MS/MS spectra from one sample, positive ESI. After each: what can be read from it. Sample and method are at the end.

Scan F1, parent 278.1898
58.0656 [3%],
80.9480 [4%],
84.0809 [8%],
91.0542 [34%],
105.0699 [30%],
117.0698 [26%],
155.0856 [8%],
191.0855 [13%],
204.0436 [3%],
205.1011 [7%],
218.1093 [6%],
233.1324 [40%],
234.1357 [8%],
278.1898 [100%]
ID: The ion is C20H24N+. Likely class: Dibenzocycloheptenes. Estimated probability 1.00. RT 4.0 min.
Fragment ions: m/z 58.0656 C3H8N+; m/z 84.0809 C5H10N+; m/z 91.0542 C7H7+; m/z 105.0699 C8H9+; m/z 117.0698 C9H9+; m/z 155.0856 C12H11+; m/z 191.0855 C15H11+ (loss of C5H13N); m/z 205.1011 C16H13+ (loss of C4H11N); m/z 218.1093 C17H14+•; m/z 233.1324 C18H17+ (loss of C2H7N); m/z 278.1898 C20H24N+ (precursor)

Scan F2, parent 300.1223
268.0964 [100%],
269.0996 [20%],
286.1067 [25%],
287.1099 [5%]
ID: C17H18NO4+; most likely C17H17NO4 as [M+H]+. No structure assigned. Likely class: Coumarins and derivatives. Estimated probability 0.99. RT 4.2 min.
Fragment ions: m/z 268.0964 C16H14NO3+ (loss of CH4O); m/z 286.1067 C16H16NO4+ (loss of CH2)
Ranked candidates for C17H17NO4 [M+H]+: COC(=O)c1cc2cc3c4c(c2oc1=O)CCCN4CCC3 (in silico): 20%; something else: 80%

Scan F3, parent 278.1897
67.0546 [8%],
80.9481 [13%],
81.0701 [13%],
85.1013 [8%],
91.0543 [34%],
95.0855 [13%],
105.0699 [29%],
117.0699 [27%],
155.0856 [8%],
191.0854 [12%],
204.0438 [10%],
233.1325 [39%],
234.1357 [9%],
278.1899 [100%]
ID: The ion is C20H24N+. Estimated probability 1.00. RT 4.4 min.
Fragment ions: m/z 67.0546 C5H7+; m/z 81.0701 C6H9+; m/z 85.1013 C6H13+; m/z 91.0543 C7H7+; m/z 95.0855 C7H11+; m/z 105.0699 C8H9+; m/z 117.0699 C9H9+; m/z 155.0856 C12H11+; m/z 191.0854 C15H11+ (loss of C5H13N); m/z 233.1325 C18H17+ (loss of C2H7N); m/z 278.1899 C20H24N+ (precursor)

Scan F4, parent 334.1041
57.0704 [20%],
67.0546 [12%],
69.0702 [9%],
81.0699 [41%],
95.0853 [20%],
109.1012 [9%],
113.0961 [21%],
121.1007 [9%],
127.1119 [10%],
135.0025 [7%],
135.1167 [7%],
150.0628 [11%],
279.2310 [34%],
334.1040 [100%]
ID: C18H17NNaO4+; most likely C18H17NO4 as [M+Na]+. No structure assigned. This ion alone may not settle the call. Estimated probability 0.90. RT 4.5 min.
Fragment ions: m/z 57.0704 C4H9+; m/z 67.0546 C5H7+; m/z 69.0702 C5H9+; m/z 81.0699 C6H9+; m/z 95.0853 C7H11+; m/z 109.1012 C8H13+; m/z 121.1007 C9H13+; m/z 334.1040 C18H17NNaO4+ (precursor)

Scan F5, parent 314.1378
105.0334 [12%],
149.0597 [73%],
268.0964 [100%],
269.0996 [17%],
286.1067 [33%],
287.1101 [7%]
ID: The ion is C18H20NO4+. Likely class: Coumarins and derivatives. Estimated probability 1.00. RT 5.0 min.
Fragment ions: m/z 105.0334 C7H5O+; m/z 149.0597 C9H9O2+; m/z 268.0964 C16H14NO3+ (loss of C2H6O); m/z 286.1067 C16H16NO4+ (loss of C2H4)

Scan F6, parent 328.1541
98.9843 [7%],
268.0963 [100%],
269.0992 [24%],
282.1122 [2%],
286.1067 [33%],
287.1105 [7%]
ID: C19H22NO4+; most likely C19H21NO4 as [M+H]+. No structure assigned. Estimated probability 0.98. RT 5.0 min.
Fragment ions: m/z 268.0963 C16H14NO3+ (loss of C3H8O); m/z 286.1067 C16H16NO4+ (loss of C3H6)
Ranked candidates for C19H21NO4 [M+H]+: CC(C)OC(=O)c1cc2cc3c4c(c2oc1=O)CCCN4CCC3: 46%; CCCOC(=O)c1cc2cc3c4c(c2oc1=O)CCCN4CCC3 (in silico): 3%; something else: 51%

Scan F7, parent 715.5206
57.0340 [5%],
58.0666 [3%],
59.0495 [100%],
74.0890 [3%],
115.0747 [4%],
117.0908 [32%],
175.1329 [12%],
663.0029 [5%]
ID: C36H74O13, seen as [M+H]+; assigned to PPG (12), CC(O)COC(C)COC(C)COC(C)COC(C)COC(C)COC(C)COC(C)COC(C)COC(C)COC(C)COC(C)CO. Likely class: Organooxygen compounds. Estimated probability 0.96. RT 5.0 min.
Fragment ions: m/z 57.0340 C3H5O+; m/z 59.0495 C3H7O+; m/z 117.0908 C6H13O2+; m/z 175.1329 C9H19O3+
Ranked candidates for C36H74O13 [M+H]+: PPG (12), CC(O)COC(C)COC(C)COC(C)COC(C)COC(C)COC(C)COC(C)COC(C)COC(C)COC(C)COC(C)CO: 96%; something else: 4%

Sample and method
Organism or sample type: Mus musculus
MS platform: Q Exactive
Method: C18 UHPLC, Q Exactive, positive mode
Run type: standard
Material: feces
Strain: C57BL/6N
Dataset: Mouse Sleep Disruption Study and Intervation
Tags: Sleep Disruption
MassIVE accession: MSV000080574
